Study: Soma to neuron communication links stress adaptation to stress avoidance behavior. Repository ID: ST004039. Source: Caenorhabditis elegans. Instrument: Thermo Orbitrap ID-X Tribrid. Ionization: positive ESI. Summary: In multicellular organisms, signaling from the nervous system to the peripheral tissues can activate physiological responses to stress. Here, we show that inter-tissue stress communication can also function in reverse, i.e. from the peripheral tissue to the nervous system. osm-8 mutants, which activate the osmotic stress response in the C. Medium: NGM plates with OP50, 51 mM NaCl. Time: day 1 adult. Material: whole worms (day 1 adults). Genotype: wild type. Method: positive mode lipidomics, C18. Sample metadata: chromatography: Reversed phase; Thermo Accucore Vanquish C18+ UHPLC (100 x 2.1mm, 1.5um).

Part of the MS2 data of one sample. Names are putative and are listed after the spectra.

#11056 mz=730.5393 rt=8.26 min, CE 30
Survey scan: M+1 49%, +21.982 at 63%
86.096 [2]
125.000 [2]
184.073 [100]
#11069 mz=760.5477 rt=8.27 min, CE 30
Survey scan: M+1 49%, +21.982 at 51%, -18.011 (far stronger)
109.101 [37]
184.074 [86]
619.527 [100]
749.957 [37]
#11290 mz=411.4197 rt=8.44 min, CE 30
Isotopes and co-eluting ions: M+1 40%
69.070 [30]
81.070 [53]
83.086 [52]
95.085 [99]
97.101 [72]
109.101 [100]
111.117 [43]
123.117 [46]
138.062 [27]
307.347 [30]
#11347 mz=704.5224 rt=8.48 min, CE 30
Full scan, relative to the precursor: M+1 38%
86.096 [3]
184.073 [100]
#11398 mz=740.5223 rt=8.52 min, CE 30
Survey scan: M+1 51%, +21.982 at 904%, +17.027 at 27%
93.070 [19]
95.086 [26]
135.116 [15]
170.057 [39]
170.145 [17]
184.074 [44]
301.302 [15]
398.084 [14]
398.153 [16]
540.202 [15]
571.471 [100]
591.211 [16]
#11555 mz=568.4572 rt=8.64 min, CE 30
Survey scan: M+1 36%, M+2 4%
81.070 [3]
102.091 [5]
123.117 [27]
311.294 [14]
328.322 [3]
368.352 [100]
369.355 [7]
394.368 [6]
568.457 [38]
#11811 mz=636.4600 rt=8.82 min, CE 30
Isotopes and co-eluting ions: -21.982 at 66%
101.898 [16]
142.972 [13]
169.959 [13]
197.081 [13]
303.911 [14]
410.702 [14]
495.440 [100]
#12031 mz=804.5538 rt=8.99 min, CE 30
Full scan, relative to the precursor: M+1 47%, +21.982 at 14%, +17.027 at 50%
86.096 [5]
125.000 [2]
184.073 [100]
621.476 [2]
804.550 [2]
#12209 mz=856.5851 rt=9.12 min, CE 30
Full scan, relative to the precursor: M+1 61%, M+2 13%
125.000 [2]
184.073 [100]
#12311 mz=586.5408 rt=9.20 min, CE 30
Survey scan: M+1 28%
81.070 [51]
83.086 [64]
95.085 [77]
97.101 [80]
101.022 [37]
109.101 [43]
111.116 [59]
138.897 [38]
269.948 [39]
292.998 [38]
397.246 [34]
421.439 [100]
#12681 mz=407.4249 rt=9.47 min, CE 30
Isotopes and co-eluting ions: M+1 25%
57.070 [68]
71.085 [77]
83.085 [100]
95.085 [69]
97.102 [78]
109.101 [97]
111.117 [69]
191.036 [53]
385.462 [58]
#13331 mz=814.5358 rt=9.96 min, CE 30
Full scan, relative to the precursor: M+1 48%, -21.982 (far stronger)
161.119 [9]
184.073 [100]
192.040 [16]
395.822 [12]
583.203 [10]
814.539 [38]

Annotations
11056 (730.5393): Fragments are those of a phosphatidylcholine. Mass fits PC 32:2, C40H76NO8P, as [M+H]+. Sum composition; the individual chains are not resolved.
Peak formulas, by exact mass: 184.073 = C5H15NO4P+
11069 (760.5477): Ion formula C41H79NO9P+; adduct and structure open. Likely class: Glycerophospholipids.
Peak formulas, by exact mass: 109.101 = C8H13+ | 184.074 = C5H15NO4P+ | 619.527 = C39H71O5+
11290 (411.4197): C27H55O2+; most likely C27H54O2 as [M+H]+. No structure assigned.
Peak formulas, by exact mass: 69.070 = C5H9+ | 81.070 = C6H9+ | 83.086 = C6H11+ | 95.085 = C7H11+ | 97.101 = C7H13+ | 109.101 = C8H13+ | 111.117 = C8H15+ | 123.117 = C9H15+
11347 (704.5224): [M+H]+ of PC 30:1, C38H74NO8P.
Peak formulas, by exact mass: 184.073 = C5H15NO4P+
11398 (740.5223): Ion formula C41H75NO8P+; adduct and structure open. Likely class: Glycerophospholipids.
Peak formulas, by exact mass: 93.070 = C7H9+ | 95.086 = C7H11+ | 135.116 = C10H15+ | 170.057 = C4H13NO4P+ | 571.471 = C37H63O4+
11555 (568.4572): Tentative composition C33H62NO6+.
Peak formulas, by exact mass: 102.091 = C5H12NO+ | 123.117 = C9H15+ | 311.294 = C20H39O2+ | 368.352 = C23H46NO2+ | 394.368 = C25H48NO2+ | 568.457 = C33H62NO6+ (precursor)
11811 (636.4600): phosphatidylethanolamine; PE 28:0; C33H66NO8P; [M+H]+.
Peak formulas, by exact mass: 197.081 = C10H13O4+ | 495.440 = C31H59O4+
12031 (804.5538): phosphatidylcholine; PC 38:7; C46H78NO8P; [M+H]+. Sum composition; the individual chains are not resolved.
Peak formulas, by exact mass: 86.096 = C5H12N+ | 184.073 = C5H15NO4P+ | 804.550 = C46H79NO8P+ (precursor)
12209 (856.5851): C50H83NO8P+; most likely C50H82NO8P as [M+H]+. No structure assigned. Likely class: Glycerophospholipids.
Peak formulas, by exact mass: 184.073 = C5H15NO4P+
12311 (586.5408): C35H72NO5+; most likely C35H68O5 as [M+NH4]+. No structure assigned.
Peak formulas, by exact mass: 81.070 = C6H9+ | 83.086 = C6H11+ | 95.085 = C7H11+ | 97.101 = C7H13+ | 101.022 = C4H5O3+ | 109.101 = C8H13+ | 111.116 = C8H15+ | 421.439 = C29H57O+
Chance of each structure for C35H68O5 [M+NH4]+: 0.22 CC(=O)CCCCCCCCCCCCCCCCCCCCCCCCCC(C)OC1OC(C)C(O)CC1O (in silico) | 0.78 something else
12681 (407.4249): Ion formula C28H55O+; adduct and structure open.
Peak formulas, by exact mass: 57.070 = C4H9+ | 71.085 = C5H11+ | 83.085 = C6H11+ | 95.085 = C7H11+ | 97.102 = C7H13+ | 109.101 = C8H13+ | 111.117 = C8H15+
Chance of each structure for C28H54O [M+H]+: 0.09 octacosa-19,22-dien-10-ol, CCCCCC=CCC=CCCCCCCCCC(O)CCCCCCCCC | 0.05 octacosa-19,22-dien-11-ol, CCCCCC=CCC=CCCCCCCCC(O)CCCCCCCCCC | 0.03 CCCCCCCCC=CCCCCCCCCCCCCCCCCC(C)=O (in silico) | 0.83 something else
13331 (814.5358): Ion formula C45H78NNaO8P+; adduct and structure open. Likely class: Glycerophospholipids. This ion alone may not settle the call.
